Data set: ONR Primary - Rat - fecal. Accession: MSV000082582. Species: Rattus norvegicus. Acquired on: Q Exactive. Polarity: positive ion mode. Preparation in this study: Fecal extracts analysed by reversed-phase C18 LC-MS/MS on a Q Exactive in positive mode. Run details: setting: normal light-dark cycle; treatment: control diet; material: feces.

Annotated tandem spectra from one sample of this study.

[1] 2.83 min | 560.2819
101.071: 100 = C4H9N2O+, 270.123: 85 = C15H16N3O2+, 228.134: 76 = C10H18N3O3+, 84.045: 60 = C4H6NO+, 269.140: 57, 86.096: 57 = C5H12N+
130.065: 56 = C9H8N+, 297.139: 46 = C21H17N2+, 229.118: 44 = C10H17N2O4+, 159.092: 38 = C10H11N2+
Annotation: Likely formula C26H37N7O7 ([M+H]+, ion C26H38N7O7+). Likely class: Polypeptides.
Structure candidates for C26H37N7O7 [M+H]+, most likely first: CC(C)C(NC(=O)C(CCC(N)=O)NC(=O)C(Cc1c[nH]c2ccccc12)NC(=O)C(N)CCC(N)=O)C(=O)O (in silico) (18%); other (82%)

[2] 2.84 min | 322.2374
322.237: 100 = precursor, 164.071: 54 = C9H10NO2+, 91.054: 44 = C7H7+, 182.081: 42 = C9H12NO3+, 124.076: 25 = C7H10NO+, 230.175: 15 = C12H24NO3+ loss of C7H8
58.065: 7 = C3H8N+, 136.076: 7 = C8H10NO+, 86.096: 4 = C5H12N+, 214.181: 3 = C12H24NO2+
Annotation: Likely formula C19H32NO3 ([M]+, ion C19H32NO3+).
Structure candidates for C19H32NO3 [M]+, most likely first: C[N+](C)(CCCCCCCCC(O)C(=O)O)Cc1ccccc1 (in silico) (20%); other (80%)

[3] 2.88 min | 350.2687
350.270: 100 = precursor, 91.054: 42 = C7H7+, 58.066: 15 = C3H8N+, 86.097: 14 = C5H12N+, 258.206: 13 = C14H28NO3+ loss of C7H8, 120.081: 10 = C8H10N+
242.213: 4, 240.196: 4 = C14H26NO2+, 157.134: 4, 147.117: 3 = C11H15+
Annotation: Likely formula C21H36NO3 ([M]+, ion C21H36NO3+).
Structure candidates for C21H36NO3 [M]+, most likely first: C[N+](C)(CCCCCCCCCCC(O)C(=O)O)Cc1ccccc1 (in silico) (19%); other (81%)

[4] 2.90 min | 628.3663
70.065: 100 = C4H8N+, 185.092: 79 = C8H13N2O3+, 157.097: 79 = C7H13N2O2+, 256.129: 56 = C11H18N3O4+, 384.188: 48 = C16H26N5O6+, 101.071: 43 = C4H9N2O+
86.097: 41 = C5H12N+, 297.156: 31 = C13H21N4O4+, 238.119: 29 = C11H16N3O3+, 132.102: 25 = C6H14NO2+
Annotation: Likely formula C28H49N7O9 ([M+H]+, ion C28H50N7O9+). Likely class: Polypeptides.

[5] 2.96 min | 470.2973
229.155: 100 = C11H21N2O3+, 70.065: 69 = C4H8N+, 171.113: 21 = C8H15N2O2+, 143.118: 21 = C7H15N2O+, 86.097: 19 = C5H12N+, 230.159: 5
300.193: 4 = C14H26N3O4+
Annotation: Likely formula C22H39N5O6 ([M+H]+, ion C22H40N5O6+). Likely class: Polypeptides.

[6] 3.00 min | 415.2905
86.096: 100 = C5H12N+, 72.081: 56 = C4H10N+, 70.065: 28 = C4H8N+, 185.129: 27 = C9H17N2O2+, 157.134: 16 = C8H17N2O+, 185.165: 16 = C10H21N2O+
203.140: 10 = C9H19N2O3+, 69.070: 8 = C5H9+, 231.171: 8 = C11H23N2O3+, 120.081: 8 = C8H10N+
Annotation: Likely formula C20H38N4O5 ([M+H]+, ion C20H39N4O5+). Likely class: Polypeptides.
Structure candidates for C20H38N4O5 [M+H]+, most likely first: CCC(C)C(NC(=O)C(NC(=O)C(NC(=O)C(C)N)C(C)CC)C(C)C)C(=O)O (in silico) (7%); CCC(C)C(NC(=O)C(C)N)C(=O)NC(C(=O)NC(CC(C)C)C(=O)O)C(C)C (in silico) (3%); other (90%)

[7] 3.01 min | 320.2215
320.222: 100 = precursor, 91.054: 61 = C7H7+, 228.160: 22 = C12H22NO3+ loss of C7H8, 58.066: 17 = C3H8N+, 195.114: 3, 120.081: 3 = C8H10N+
Annotation: Composition C19H30NO3+; not identified further.

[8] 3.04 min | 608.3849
89.060: 100 = C4H9O2+, 133.086: 51 = C6H13O3+, 177.112: 13 = C8H17O4+, 87.044: 11 = C4H7O2+, 86.097: 5
Annotation: Composition C26H58NO14+; not identified further. Likely class: Organooxygen compounds.

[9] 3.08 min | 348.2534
348.254: 100 = precursor, 91.054: 64 = C7H7+, 256.191: 32 = C14H26NO3+ loss of C7H8, 58.066: 17 = C3H8N+, 147.117: 13 = C11H15+, 193.123: 11 = C12H17O2+
102.055: 6 = C4H8NO2+, 81.070: 5 = C6H9+, 95.085: 5 = C7H11+, 131.086: 5 = C10H11+
Annotation: Composition C21H34NO3+; not identified further.

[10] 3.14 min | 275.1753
150.091: 100 = C9H12NO+, 126.092: 19 = C7H12NO+, 108.081: 7 = C7H10N+, 83.086: 6 = C6H11+, 122.097: 5 = C8H12N+, 151.095: 5
Annotation: Likely formula C16H22N2O2 ([M+H]+, ion C16H23N2O2+).

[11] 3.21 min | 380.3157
380.317: 100 = precursor, 91.054: 50 = C7H7+, 288.252: 16 = C16H34NO3+ loss of C7H8, 58.066: 8 = C3H8N+, 363.178: 5, 254.248: 5 = C16H32NO+
272.258: 5 = C16H34NO2+, 180.102: 4 = C10H14NO2+, 107.086: 4 = C8H11+, 247.309: 4
Annotation: Composition C23H42NO3+; not identified further.

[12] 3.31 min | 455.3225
229.155: 100 = C11H21N2O3+, 70.065: 68 = C4H8N+, 86.097: 35 = C5H12N+, 199.181: 6 = C11H23N2O+, 183.150: 5 = C10H19N2O+, 453.813: 5
274.908: 4
Annotation: Likely formula C23H42N4O5 ([M+H]+, ion C23H43N4O5+). Likely class: Polypeptides.

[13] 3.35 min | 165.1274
165.128: 100 = precursor, 147.117: 69 = C11H15+ loss of H2O, 121.101: 30 = C9H13+ loss of C2H4O, 81.070: 30 = C6H9+ loss of C5H8O, 119.086: 26 = C9H11+ loss of C2H6O, 105.070: 26 = C8H9+ loss of C3H8O
136.076: 20, 93.070: 18 = C7H9+ loss of C4H8O, 91.054: 17 = C7H7+ loss of C4H10O, 107.086: 15 = C8H11+ loss of C3H6O
Annotation: Composition C11H17O+; not identified further. Likely class: Organooxygen compounds.

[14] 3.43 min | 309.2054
147.044: 100 = C9H7O2+, 95.049: 47 = C6H7O+, 291.196: 38 = C18H27O3+ loss of H2O, 81.070: 35 = C6H9+, 95.085: 27 = C7H11+, 59.050: 24 = C3H7O+
93.070: 24 = C7H9+, 273.185: 21 = C18H25O2+ loss of 2 H2O, 309.207: 21 = precursor, 107.086: 19 = C8H11+
Annotation: Composition C18H29O4+; not identified further.

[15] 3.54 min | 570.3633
162.076: 100 = C6H12NO4+, 72.045: 36 = C3H6NO+, 96.044: 32 = C5H6NO+, 126.055: 23 = C6H8NO2+, 144.066: 22 = C6H10NO3+, 98.060: 7 = C5H8NO+
84.045: 6 = C4H6NO+
Annotation: Likely formula C30H51NO9 ([M+H]+, ion C30H52NO9+). Likely class: Steroids and steroid derivatives.

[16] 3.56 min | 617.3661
187.108: 100 = C8H15N2O3+, 86.097: 96 = C5H12N+, 70.065: 58 = C4H8N+, 318.181: 56 = C17H24N3O3+, 177.103: 50 = C10H13N2O+, 205.097: 35 = C11H13N2O2+
120.081: 13 = C8H10N+, 91.913: 7, 75.957: 5
Annotation: Composition C31H49N6O7+; not identified further. Likely class: Polypeptides.

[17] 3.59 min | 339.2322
339.232: 100 = precursor, 257.154: 34 = C17H21O2+ loss of C6H10, 153.091: 24 = C9H13O2+, 321.220: 18 = C23H29O+ loss of H2O, 171.117: 17 = C13H15+, 231.138: 17 = C15H19O2+
279.211: 16 = C21H27+ loss of C2H4O2, 197.132: 15 = C15H17+, 107.085: 10 = C8H11+, 283.169: 7 = C19H23O2+ loss of C4H8
Annotation: Ion formula probably C23H31O2+.

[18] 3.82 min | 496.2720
307.242: 100 = C23H31+, 126.022: 96 = C2H8NO3S+, 325.253: 90 = C23H33O+, 353.247: 86 = C24H33O2+, 335.237: 80 = C24H31O+, 95.086: 79 = C7H11+
478.262: 60 = C26H40NO5S+ loss of H2O, 157.101: 56 = C12H13+, 253.195: 55 = C19H25+, 159.117: 48 = C12H15+
Annotation: Composition C26H42NO6S+; not identified further. Likely class: Steroids and steroid derivatives.

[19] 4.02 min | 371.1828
353.174: 100 = C20H26NaO4+ loss of H2O, 371.185: 93 = precursor, 353.247: 86, 159.117: 23 = C12H15+, 335.238: 20, 211.149: 17 = C16H19+
197.132: 17 = C15H17+, 157.101: 17 = C12H13+, 145.101: 17 = C11H13+, 81.070: 14 = C6H9+
Annotation: Likely formula C20H28O5 ([M+Na]+, ion C20H28NaO5+).

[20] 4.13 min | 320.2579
320.258: 100 = precursor, 91.054: 44 = C7H7+, 228.196: 23 = C13H26NO2+ loss of C7H8, 58.066: 15 = C3H8N+, 107.085: 3 = C8H11+, 285.181: 3
314.947: 3, 257.154: 3, 309.112: 3, 109.101: 2 = C8H13+
Annotation: Likely formula C20H34NO2 ([M]+, ion C20H34NO2+). Likely class: Benzene and substituted derivatives.
Structure candidates for C20H34NO2 [M]+, most likely first: C[N+](C)(CCCCCCCCCCC(=O)O)Cc1ccccc1 (in silico) (17%); other (83%)

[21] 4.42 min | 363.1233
363.124: 100 = precursor, 283.130: 20 = C16H20NaO3+ loss of CH4O2S, 261.149: 9 = C16H21O3+, 243.138: 5, 99.044: 2 = C5H7O2+, 284.133: 2
215.143: 2 = C15H19O+, 133.101: 1 = C10H13+, 102.982: 1 = CH4NaO2S+, 225.128: 1
Annotation: Likely formula C17H24O5S ([M+Na]+, ion C17H24NaO5S+). Another ion of the same compound would help confirm this.

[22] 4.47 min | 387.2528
387.253: 100 = precursor, 351.232: 43 = C24H31O2+ loss of 2 H2O, 369.243: 41 = C24H33O3+ loss of H2O, 333.222: 20 = C24H29O+ loss of 3 H2O, 107.086: 14 = C8H11+, 95.086: 14 = C7H11+
81.070: 7 = C6H9+, 323.239: 6, 119.086: 6 = C9H11+, 209.133: 6 = C16H17+
Annotation: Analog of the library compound (CC(CCC(=O)O)C1CCC2C3C(=O)CC4CC(=O)CCC4(C)C3CCC12C); mass difference -2.0157, -H2. That gives C24H34O4 ([M+H]+). The formula is firmer than the structure.

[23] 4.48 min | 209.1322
209.133: 100 = precursor, 167.086: 44 = C13H11+ loss of C3H6, 84.960: 43, 149.060: 17, 95.086: 16 = C7H11+, 181.101: 14 = C14H13+ loss of C2H4
149.133: 14, 81.070: 10 = C6H9+, 179.085: 9 = C14H11+ loss of C2H6, 194.110: 9 = C15H14+•
Annotation: Composition C16H17+; not identified further.
Structure candidates for C16H18O [M+H-H2O]+, most likely first: 2-(4-phenylphenyl)butan-2-ol, CCC(C)(O)c1ccc(-c2ccccc2)cc1 (19%); 2-(2-phenylphenyl)butan-2-ol, CCC(C)(O)c1ccccc1-c1ccccc1 (3%); other (78%)

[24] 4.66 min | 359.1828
341.173: 100 = C19H26NaO4+ loss of H2O, 359.185: 42 = precursor, 342.176: 16, 95.086: 6 = C7H11+, 159.117: 5 = C12H15+, 340.199: 5
341.246: 4, 147.116: 4 = C11H15+
Annotation: Likely formula C19H28O5 ([M+Na]+, ion C19H28NaO5+).

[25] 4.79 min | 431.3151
413.306: 100 = C27H41O3+ loss of H2O, 159.117: 51 = C12H15+, 161.133: 40 = C12H17+, 95.086: 36 = C7H11+, 109.101: 30 = C8H13+, 113.096: 27 = C7H13O+
173.133: 26 = C13H17+, 81.070: 25 = C6H9+, 147.117: 25 = C11H15+, 431.320: 22 = precursor
Annotation: Level 3: related to the [M+H-2H2O]+ ion of Muricholic acid, CC(CCC(=O)O)C1CCC2C3C(O)C(O)C4CC(O)CCC4(C)C3CCC12C, with +C3H6O (+58.0419 Da). That gives C27H43O4+. The scaffold is a hypothesis.

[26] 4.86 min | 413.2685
255.210: 100 = C19H27+, 413.265: 29 = precursor, 159.117: 27 = C12H15+, 175.148: 25 = C13H19+, 173.133: 21 = C13H17+, 161.132: 21 = C12H17+
395.257: 21 = C26H35O3+ loss of H2O, 93.070: 20 = C7H9+, 147.117: 12 = C11H15+, 109.101: 11 = C8H13+
Annotation: Composition C26H37O4+; not identified further. Likely class: Steroids and steroid derivatives.

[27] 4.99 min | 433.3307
415.321: 100 = C27H43O3+ loss of H2O, 433.331: 59 = precursor, 175.112: 46 = C12H15O+, 95.086: 46 = C7H11+, 109.101: 34 = C8H13+, 81.070: 31 = C6H9+
107.086: 19 = C8H11+, 416.327: 17, 159.118: 17 = C12H15+, 121.101: 17 = C9H13+
Annotation: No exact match. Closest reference: ChenoDeoxyCholic acid, CC(CCC(=O)O)C1CCC2C3C(O)CC4CC(O)CCC4(C)C3CCC12C ([M+H-H2O]+ 375.2894), shifted by +58.0419 (+C3H6O). That gives C27H45O4+. The scaffold is a hypothesis.

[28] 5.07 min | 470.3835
381.315: 100 = C27H41O+ loss of H11NO4, 399.326: 66 = C27H43O2+ loss of H9NO3, 417.338: 33 = C27H45O3+ loss of 2 H2O + NH3, 145.101: 23 = C11H13+, 109.101: 21 = C8H13+, 107.085: 19 = C8H11+
121.101: 17 = C9H13+, 382.320: 17, 400.329: 10, 159.117: 9 = C12H15+
Annotation: Likely formula C27H48O5 ([M+NH4]+, ion C27H52NO5+). Likely class: Steroids and steroid derivatives.
Structure candidates for C27H48O5 [M+NH4]+, most likely first: 5beta-Bufol, CC(CCCC(C)(O)CO)C1CCC2C3C(O)CC4CC(O)CCC4(C)C3CC(O)C12C (14%); 5b-Cholestane-3a,7a,12a,24,25-pentol, CC(CCC(O)C(C)(C)O)C1CCC2C3C(O)CC4CC(O)CCC4(C)C3CC(O)C12C (8%); 5b-Cholestane-3a,7a,12a,23R,25-pentol, CC(CC(O)CC(C)(C)O)C1CCC2C3C(O)CC4CC(O)CCC4(C)C3CC(O)C12C (5%); 5beta-cholestane-3alpha,7alpha,12alpha,24,26-pentol, CC(CO)C(O)CCC(C)C1CCC2C3C(O)CC4CC(O)CCC4(C)C3CC(O)C12C (4%); other (69%)

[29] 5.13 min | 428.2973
75.027: 100 = C3H7S+, 428.298: 39 = precursor, 92.053: 27 = C3H10NS+, 337.253: 26 = C24H33O+ loss of C3H9NS, 319.242: 15 = C24H31+, 174.095: 13 = C8H16NOS+
209.133: 12 = C16H17+, 213.164: 10 = C16H21+, 227.143: 9 = C16H19O+, 159.117: 7 = C12H15+
Annotation: Ion formula probably C27H42NOS+.

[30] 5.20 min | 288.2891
288.289: 100 = precursor, 106.086: 29 = C4H12NO2+, 88.076: 17 = C4H10NO+, 217.123: 10, 165.091: 6, 57.034: 6 = C3H5O+
57.070: 5 = C4H9+, 71.086: 5 = C5H11+, 70.065: 5 = C4H8N+, 90.977: 5
Annotation: Composition C17H38NO2+; not identified further.
Structure candidates for C17H34O2 [M+NH4]+, most likely first: Methyl hexadecanoate, CCCCCCCCCCCCCCCC(=O)OC (30%); FA 17:0, CCCCCCCCCCCCCCCCC(=O)O (13%); other (57%)

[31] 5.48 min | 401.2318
165.092: 100 = C10H13O2+, 85.065: 37 = C5H9O+, 109.102: 27 = C8H13+, 383.336: 21, 95.085: 16 = C7H11+, 149.096: 14 = C10H13O+
107.085: 14 = C8H11+, 383.292: 14, 81.070: 13 = C6H9+, 401.232: 13 = precursor
Annotation: Composition C24H33O5+; not identified further. Likely class: Prenol lipids.

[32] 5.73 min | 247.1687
247.169: 100 = precursor, 187.148: 59 = C14H19+ loss of C2H4O2, 119.086: 42 = C9H11+, 133.101: 39 = C10H13+, 211.148: 29 = C16H19+ loss of 2 H2O, 229.159: 29 = C16H21O+ loss of H2O
105.070: 27 = C8H9+, 145.101: 19 = C11H13+, 147.117: 18 = C11H15+, 81.070: 17 = C6H9+
Annotation: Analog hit: 7-methylidene-10-oxo-4-propan-2-ylundec-5-enoic acid | C=C(C=CC(CCC(=O)O)C(C)C)CCC(C)=O | [M+H-H2O]+ | delta +12.0000 | +C. That gives C16H23O2+. The link is tentative.

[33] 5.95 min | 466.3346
75.027: 100 = C3H7S+, 430.314: 72 = C27H44NOS+ loss of 2 H2O, 92.053: 32 = C3H10NS+, 339.269: 15 = C24H35O+, 431.318: 13, 321.258: 12 = C24H33+
448.324: 12 = C27H46NO2S+ loss of H2O, 215.180: 11 = C16H23+, 174.095: 8 = C8H16NOS+, 135.117: 8 = C10H15+
Annotation: Likely formula C27H47NO3S ([M+H]+, ion C27H48NO3S+). Likely class: Steroids and steroid derivatives.
Structure candidates for C27H47NO3S [M+H]+, most likely first: CSCCNC(=O)CCC(C)C1CCC2C3CCC4CC(O)CCC4(C)C3CC(O)C12C (16%); CSCCNC(=O)CCC(C)C1CCC2C3C(O)CC4CC(O)CCC4(C)C3CCC12C (11%); CSCCNC(=O)CCC(C)C1CCC2C3CC(O)C4CC(O)CCC4(C)C3CCC12C (in silico) (3%); other (70%)

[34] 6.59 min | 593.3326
301.155: 100 = C17H21N2O3+, 180.102: 59 = C10H14NO2+, 302.158: 12
Annotation: Composition C33H45N4O6+; not identified further. Likely class: Tetrapyrroles and derivatives.

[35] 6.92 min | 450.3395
75.027: 100 = C3H7S+, 151.075: 35 = C9H11O2+, 92.053: 31 = C3H10NS+, 300.236: 27 = C17H34NOS+, 191.107: 11 = C12H15O2+, 432.328: 11
193.975: 6, 252.236: 5, 118.145: 5, 266.278: 5
Annotation: Likely formula C27H47NO2S ([M+H]+, ion C27H48NO2S+). Likely class: Steroids and steroid derivatives.
Structure candidates for C27H47NO2S [M+H]+, most likely first: CSCCNC(=O)CCC(C)C1CCC2C3CCC4CC(O)CCC4(C)C3CCC12C (in silico) (21%); other (79%)

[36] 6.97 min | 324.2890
62.060: 100 = C2H8NO+, 95.086: 20 = C7H11+, 265.252: 20 = C18H33O+ loss of C2H5NO, 83.086: 18 = C6H11+, 71.086: 17 = C5H11+, 247.242: 17 = C18H31+ loss of C2H7NO2
81.070: 17 = C6H9+, 57.070: 16 = C4H9+, 324.291: 14 = precursor, 69.070: 13 = C5H9+
Annotation: Lipid: NAE 18:2 (C20H37NO2, [M+H]+).
